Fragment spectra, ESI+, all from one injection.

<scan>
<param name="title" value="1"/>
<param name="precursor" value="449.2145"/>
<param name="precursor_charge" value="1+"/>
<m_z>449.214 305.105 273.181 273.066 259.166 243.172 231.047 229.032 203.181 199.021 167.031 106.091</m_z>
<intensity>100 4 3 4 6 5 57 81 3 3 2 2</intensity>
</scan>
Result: Peaks explained: 259.166 C15H24NaO2+, 243.172 C15H24NaO+, 231.047 C7H12NaO7+, 229.032 C7H10NaO7+. C22H34NaO8+; most likely C22H34O8 as [M+Na]+. No structure assigned. tR 278 s.

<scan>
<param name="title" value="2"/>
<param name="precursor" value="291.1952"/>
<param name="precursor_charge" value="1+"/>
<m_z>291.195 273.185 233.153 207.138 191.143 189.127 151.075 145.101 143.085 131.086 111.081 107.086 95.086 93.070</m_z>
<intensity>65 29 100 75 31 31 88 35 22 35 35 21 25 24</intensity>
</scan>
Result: Fragments: 233.153 C15H21O2+, 207.138 C13H19O2+, 151.075 C9H11O2+, 131.086 C10H11+. Ion formula C18H27O3+; adduct and structure open. tR 285 s.

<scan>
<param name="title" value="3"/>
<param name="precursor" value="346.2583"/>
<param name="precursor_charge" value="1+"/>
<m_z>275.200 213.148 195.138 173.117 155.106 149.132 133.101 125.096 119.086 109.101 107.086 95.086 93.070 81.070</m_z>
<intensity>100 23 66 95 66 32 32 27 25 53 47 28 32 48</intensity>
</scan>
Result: Fragment formulas: 275.200 C18H27O2+, 173.117 C9H17O3+, 155.106 C9H15O2+, 109.101 C8H13+, 107.086 C8H11+, 81.070 C6H9+. C18H36NO5+; most likely C18H32O5 as [M+NH4]+. No structure assigned. Likely class: Fatty Acyls. tR 253 s.

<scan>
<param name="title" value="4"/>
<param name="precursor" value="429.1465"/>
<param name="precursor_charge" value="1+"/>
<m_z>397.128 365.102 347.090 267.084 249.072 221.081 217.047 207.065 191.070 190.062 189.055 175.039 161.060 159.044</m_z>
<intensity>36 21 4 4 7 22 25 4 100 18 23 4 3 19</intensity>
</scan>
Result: No confident match or formula. tR 288 s.

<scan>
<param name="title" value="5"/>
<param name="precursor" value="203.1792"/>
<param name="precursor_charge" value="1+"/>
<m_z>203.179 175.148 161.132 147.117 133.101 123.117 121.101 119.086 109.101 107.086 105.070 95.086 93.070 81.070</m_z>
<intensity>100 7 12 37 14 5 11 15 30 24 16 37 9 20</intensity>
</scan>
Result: Fragments: 147.117 C11H15+, 109.101 C8H13+, 107.086 C8H11+, 95.086 C7H11+. Ion formula C15H23+; adduct and structure open. tR 268 s.

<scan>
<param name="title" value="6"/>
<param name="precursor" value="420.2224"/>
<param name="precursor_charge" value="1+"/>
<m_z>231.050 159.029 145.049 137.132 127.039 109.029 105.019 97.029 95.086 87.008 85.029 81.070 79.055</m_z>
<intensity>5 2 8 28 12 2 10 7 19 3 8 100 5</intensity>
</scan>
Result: Assigned ions: 137.132 C10H17+, 127.039 C6H7O3+, 105.019 C3H5O4+, 95.086 C7H11+, 85.029 C4H5O2+, 81.070 C6H9+. C19H34NO9+; most likely C19H30O9 as [M+NH4]+. No structure assigned. tR 259 s.
Chance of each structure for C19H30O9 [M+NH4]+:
  C=CC(C)(CCC=C(C)C)OC1OC(COC(=O)CC(=O)O)C(O)C(O)C1O, p=44%
  CC(C)=CCCC(C)=CCOC1OC(COC(=O)CC(=O)O)C(O)C(O)C1O, p=33%
  other, p=23%

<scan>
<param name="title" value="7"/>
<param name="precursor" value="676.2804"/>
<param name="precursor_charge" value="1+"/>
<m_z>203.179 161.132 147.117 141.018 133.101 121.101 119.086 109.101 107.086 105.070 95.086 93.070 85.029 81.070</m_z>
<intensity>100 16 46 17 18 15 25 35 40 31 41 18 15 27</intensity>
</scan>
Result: C30H46NO16+; most likely C30H42O16 as [M+NH4]+. No structure assigned. tR 293 s.

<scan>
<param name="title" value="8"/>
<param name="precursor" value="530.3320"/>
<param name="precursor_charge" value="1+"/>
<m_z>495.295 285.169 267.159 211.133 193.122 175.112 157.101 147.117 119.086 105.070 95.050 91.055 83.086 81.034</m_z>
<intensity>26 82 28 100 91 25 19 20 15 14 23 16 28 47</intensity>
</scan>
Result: Peaks explained: 211.133 C12H19O3+, 193.122 C12H17O2+. C27H48NO9+; most likely C27H44O9 as [M+NH4]+. No structure assigned. tR 282 s.

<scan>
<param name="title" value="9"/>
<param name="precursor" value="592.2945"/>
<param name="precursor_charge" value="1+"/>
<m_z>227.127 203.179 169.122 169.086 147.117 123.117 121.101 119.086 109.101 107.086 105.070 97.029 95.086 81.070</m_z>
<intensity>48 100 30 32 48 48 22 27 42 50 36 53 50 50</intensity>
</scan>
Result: Peaks explained: 203.179 C15H23+, 107.086 C8H11+, 97.029 C5H5O2+. C27H46NO13+; most likely C27H42O13 as [M+NH4]+. No structure assigned. tR 253 s.

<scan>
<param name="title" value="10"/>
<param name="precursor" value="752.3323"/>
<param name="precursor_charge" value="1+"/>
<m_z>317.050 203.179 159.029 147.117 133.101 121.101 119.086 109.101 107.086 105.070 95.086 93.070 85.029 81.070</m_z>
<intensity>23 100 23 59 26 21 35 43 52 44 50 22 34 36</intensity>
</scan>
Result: Fragment formulas: 203.179 C15H23+, 147.117 C11H15+, 107.086 C8H11+. C33H54NO18+; most likely C33H50O18 as [M+NH4]+. No structure assigned. tR 240 s.

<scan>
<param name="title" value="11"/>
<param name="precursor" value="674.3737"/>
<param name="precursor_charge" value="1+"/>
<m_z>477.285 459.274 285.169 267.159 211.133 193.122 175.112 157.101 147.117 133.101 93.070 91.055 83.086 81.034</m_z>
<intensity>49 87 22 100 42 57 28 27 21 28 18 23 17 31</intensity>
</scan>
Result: Fragment formulas: 267.159 C15H23O4+, 193.122 C12H17O2+. C33H56NO13+; most likely C33H52O13 as [M+NH4]+. No structure assigned. tR 275 s.

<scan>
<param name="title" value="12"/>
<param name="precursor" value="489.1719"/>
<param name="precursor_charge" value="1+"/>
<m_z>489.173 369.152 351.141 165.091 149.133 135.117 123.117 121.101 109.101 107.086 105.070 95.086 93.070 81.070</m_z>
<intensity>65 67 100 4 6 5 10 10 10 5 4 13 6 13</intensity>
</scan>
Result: Peaks explained: 369.152 C16H26NaO8+, 351.141 C16H24NaO7+, 81.070 C6H9+. C23H30NaO10+; most likely C23H30O10 as [M+Na]+. No structure assigned. tR 243 s.

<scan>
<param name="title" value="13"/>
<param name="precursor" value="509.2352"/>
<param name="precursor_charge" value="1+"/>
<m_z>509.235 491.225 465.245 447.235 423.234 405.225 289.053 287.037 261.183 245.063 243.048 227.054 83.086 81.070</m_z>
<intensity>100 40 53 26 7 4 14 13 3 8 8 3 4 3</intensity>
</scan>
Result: Fragment formulas: 491.225 C24H36NaO9+, 465.245 C23H38NaO8+, 447.235 C23H36NaO7+, 289.053 C9H14NaO9+, 245.063 C8H14NaO7+, 243.048 C8H12NaO7+. C24H38NaO10+; most likely C24H38O10 as [M+Na]+. No structure assigned. tR 256 s.

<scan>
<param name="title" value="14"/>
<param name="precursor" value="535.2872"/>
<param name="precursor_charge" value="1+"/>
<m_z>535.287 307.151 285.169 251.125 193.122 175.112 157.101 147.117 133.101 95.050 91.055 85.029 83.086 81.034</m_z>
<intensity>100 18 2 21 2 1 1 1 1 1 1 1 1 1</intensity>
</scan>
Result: Peaks explained: 285.169 C15H25O5+, 251.125 C12H20NaO4+, 193.122 C12H17O2+, 147.117 C11H15+, 83.086 C6H11+, 81.034 C5H5O+. C27H44NaO9+; most likely C27H44O9 as [M+Na]+. No structure assigned. tR 281 s.

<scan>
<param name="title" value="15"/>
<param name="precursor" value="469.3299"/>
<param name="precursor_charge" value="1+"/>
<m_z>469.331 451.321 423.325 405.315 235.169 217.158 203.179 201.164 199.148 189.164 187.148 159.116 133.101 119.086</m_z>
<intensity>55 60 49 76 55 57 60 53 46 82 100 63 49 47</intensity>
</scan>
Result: Fragments: 451.321 C30H43O3+, 405.315 C29H41O+, 203.179 C15H23+, 189.164 C14H21+, 187.148 C14H19+, 159.116 C12H15+. Level 3: related to the [M+H-H2O]+ ion of Asiatic Acid, CC1CCC2(C(=O)O)CCC3(C)C(=CCC4C5(C)CC(O)C(O)C(C)(CO)C5CCC43C)C2C1C, with -H2 (-2.0157 Da). Ion formula C30H45O4+. The scaffold is a hypothesis. tR 267 s.

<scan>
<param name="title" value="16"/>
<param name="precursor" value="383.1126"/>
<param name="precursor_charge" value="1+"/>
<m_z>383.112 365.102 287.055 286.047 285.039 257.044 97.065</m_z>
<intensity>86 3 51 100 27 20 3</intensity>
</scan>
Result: Assigned ions: 287.055 C15H11O6+, 285.039 C15H9O6+. C21H19O7+; most likely C21H18O7 as [M+H]+. No structure assigned. Likely class: Flavonoids. tR 304 s.

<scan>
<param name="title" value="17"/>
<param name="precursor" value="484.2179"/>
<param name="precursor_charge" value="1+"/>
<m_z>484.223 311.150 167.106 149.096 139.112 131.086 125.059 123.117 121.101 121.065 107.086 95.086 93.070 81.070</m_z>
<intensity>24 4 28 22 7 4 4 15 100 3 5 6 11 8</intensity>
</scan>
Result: Assigned ions: 167.106 C10H15O2+, 149.096 C10H13O+, 123.117 C9H15+, 121.101 C9H13+, 93.070 C7H9+, 81.070 C6H9+. C23H34NO10+; most likely C23H30O10 as [M+NH4]+. No structure assigned. tR 243 s.

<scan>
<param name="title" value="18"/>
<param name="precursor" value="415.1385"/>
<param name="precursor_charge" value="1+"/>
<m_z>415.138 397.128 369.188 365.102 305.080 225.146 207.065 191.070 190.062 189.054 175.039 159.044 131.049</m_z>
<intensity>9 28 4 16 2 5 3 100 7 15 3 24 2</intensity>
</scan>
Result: Peaks explained: 397.128 C22H21O7+, 365.102 C21H17O6+, 191.070 C11H11O3+, 189.054 C11H9O3+, 159.044 C10H7O2+. Ion formula C22H23O8+; adduct and structure open. tR 260 s.

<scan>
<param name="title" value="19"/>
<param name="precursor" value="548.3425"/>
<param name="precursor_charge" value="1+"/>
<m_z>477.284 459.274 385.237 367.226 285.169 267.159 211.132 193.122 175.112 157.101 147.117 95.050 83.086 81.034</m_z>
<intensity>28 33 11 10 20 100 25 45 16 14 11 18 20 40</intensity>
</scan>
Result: Peaks explained: 459.274 C27H39O6+, 267.159 C15H23O4+, 193.122 C12H17O2+, 81.034 C5H5O+. C27H50NO10+; most likely C27H46O10 as [M+NH4]+. No structure assigned. tR 259 s.

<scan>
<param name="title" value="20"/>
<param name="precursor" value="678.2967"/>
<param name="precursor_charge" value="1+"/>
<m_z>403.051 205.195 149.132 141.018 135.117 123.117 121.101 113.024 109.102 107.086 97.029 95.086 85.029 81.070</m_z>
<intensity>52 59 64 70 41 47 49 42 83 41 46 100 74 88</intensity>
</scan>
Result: Main product ions: 149.132 C11H17+, 141.018 C6H5O4+, 109.102 C8H13+, 95.086 C7H11+, 85.029 C4H5O2+, 81.070 C6H9+. C30H48NO16+; most likely C30H44O16 as [M+NH4]+. No structure assigned. tR 300 s.

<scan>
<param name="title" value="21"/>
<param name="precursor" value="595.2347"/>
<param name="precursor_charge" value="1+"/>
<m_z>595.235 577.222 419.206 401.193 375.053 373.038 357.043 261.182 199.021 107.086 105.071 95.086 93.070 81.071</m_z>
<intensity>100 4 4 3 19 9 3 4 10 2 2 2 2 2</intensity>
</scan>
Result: Fragments: 375.053 C12H16NaO12+, 199.021 C6H8NaO6+. C27H40NaO13+; most likely C27H40O13 as [M+Na]+. No structure assigned. tR 265 s.

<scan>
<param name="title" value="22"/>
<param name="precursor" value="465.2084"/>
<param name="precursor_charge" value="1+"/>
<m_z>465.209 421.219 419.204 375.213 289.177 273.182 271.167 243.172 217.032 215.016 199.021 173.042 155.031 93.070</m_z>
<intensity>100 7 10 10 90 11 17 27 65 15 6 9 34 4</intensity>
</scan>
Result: Fragment formulas: 289.177 C16H26NaO3+, 217.032 C6H10NaO7+, 155.031 C5H8NaO4+. C22H34NaO9+; most likely C22H34O9 as [M+Na]+. No structure assigned. tR 287 s.

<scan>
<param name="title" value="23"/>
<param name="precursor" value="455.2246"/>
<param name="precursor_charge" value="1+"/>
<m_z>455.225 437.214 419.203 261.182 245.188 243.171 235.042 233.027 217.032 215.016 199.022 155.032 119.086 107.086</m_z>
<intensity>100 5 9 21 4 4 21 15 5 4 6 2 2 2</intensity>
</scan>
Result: Fragment formulas: 261.182 C15H26NaO2+, 235.042 C6H12NaO8+, 233.027 C6H10NaO8+. C21H36NaO9+; most likely C21H36O9 as [M+Na]+. No structure assigned. tR 240 s.

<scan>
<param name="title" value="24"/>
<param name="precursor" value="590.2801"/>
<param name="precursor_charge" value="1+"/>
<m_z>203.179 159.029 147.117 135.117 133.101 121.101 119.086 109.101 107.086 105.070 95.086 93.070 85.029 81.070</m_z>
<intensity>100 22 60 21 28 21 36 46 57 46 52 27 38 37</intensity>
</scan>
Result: Peaks explained: 203.179 C15H23+, 147.117 C11H15+. C27H44NO13+; most likely C27H40O13 as [M+NH4]+. No structure assigned. tR 257 s.

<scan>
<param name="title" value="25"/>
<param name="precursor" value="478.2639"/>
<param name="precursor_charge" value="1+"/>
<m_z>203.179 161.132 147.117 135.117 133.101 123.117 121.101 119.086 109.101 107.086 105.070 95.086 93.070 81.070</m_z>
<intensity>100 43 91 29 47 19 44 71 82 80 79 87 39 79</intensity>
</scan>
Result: Peaks explained: 203.179 C15H23+, 147.117 C11H15+, 95.086 C7H11+. Ion formula probably C22H40NO10+. tR 267 s.

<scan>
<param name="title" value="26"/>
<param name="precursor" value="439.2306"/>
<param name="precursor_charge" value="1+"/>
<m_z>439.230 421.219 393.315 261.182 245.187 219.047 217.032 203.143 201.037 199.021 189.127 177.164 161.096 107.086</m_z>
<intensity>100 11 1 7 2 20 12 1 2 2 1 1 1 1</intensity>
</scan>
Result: C21H36NaO8+; most likely C21H36O8 as [M+Na]+. No structure assigned. tR 241 s.

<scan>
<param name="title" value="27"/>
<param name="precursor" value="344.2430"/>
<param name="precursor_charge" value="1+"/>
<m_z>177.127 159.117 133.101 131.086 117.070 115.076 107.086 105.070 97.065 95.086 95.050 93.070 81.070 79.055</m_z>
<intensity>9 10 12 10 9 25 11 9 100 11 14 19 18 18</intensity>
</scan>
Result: Ion formula C18H34NO5+; adduct and structure open. tR 274 s.

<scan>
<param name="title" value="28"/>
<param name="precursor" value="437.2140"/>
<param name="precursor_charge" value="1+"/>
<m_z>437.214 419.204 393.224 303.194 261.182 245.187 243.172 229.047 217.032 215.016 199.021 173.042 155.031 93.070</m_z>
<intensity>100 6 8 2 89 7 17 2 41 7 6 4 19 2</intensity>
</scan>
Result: Main product ions: 261.182 C15H26NaO2+, 243.172 C15H24NaO+, 217.032 C6H10NaO7+, 155.031 C5H8NaO4+. C21H34NaO8+; most likely C21H34O8 as [M+Na]+. No structure assigned. tR 255 s.

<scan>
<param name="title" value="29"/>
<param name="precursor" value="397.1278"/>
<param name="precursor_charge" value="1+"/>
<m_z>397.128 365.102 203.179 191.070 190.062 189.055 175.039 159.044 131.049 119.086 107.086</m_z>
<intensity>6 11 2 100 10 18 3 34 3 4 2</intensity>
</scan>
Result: Main product ions: 191.070 C11H11O3+, 189.055 C11H9O3+, 159.044 C10H7O2+. Ion formula C22H21O7+; adduct and structure open. tR 263 s.

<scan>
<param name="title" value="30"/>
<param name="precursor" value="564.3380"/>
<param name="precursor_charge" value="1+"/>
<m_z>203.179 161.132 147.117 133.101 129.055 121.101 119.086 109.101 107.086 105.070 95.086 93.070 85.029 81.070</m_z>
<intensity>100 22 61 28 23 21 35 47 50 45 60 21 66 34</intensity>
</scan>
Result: Assigned ions: 203.179 C15H23+, 147.117 C11H15+, 109.101 C8H13+, 107.086 C8H11+, 95.086 C7H11+, 85.029 C4H5O2+. C27H50NO11+; most likely C27H46O11 as [M+NH4]+. No structure assigned. tR 239 s.

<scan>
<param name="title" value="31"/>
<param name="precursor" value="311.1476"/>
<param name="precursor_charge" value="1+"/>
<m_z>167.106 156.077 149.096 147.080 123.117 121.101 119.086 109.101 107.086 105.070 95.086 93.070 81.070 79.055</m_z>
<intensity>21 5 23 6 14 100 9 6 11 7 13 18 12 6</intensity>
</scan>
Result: Peaks explained: 167.106 C10H15O2+, 149.096 C10H13O+, 121.101 C9H13+, 93.070 C7H9+. Ion formula C16H23O6+; adduct and structure open. tR 242 s.

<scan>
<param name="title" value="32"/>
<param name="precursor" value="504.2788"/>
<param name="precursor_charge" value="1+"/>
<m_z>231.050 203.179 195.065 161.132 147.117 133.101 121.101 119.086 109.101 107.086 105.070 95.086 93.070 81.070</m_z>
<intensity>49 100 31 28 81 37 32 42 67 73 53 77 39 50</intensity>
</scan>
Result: Assigned ions: 203.179 C15H23+, 147.117 C11H15+. C24H42NO10+; most likely C24H38O10 as [M+NH4]+. No structure assigned. Likely class: Prenol lipids. tR 256 s.

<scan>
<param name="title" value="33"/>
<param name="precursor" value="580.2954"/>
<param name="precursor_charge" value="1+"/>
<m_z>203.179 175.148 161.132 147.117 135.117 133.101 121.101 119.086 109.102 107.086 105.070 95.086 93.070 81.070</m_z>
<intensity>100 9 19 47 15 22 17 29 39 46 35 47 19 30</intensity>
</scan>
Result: Fragment formulas: 203.179 C15H23+, 147.117 C11H15+. Ion formula probably C26H46NO13+. tR 246 s.

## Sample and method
Source: Stachytarpheta cayennensis
Instrument: Q Exactive
Method: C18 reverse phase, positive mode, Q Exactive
Latitude and longitude as deposited: 21.63 N, 158.04 W
Extract: methanol-water (4:1)
Material: plant
Title: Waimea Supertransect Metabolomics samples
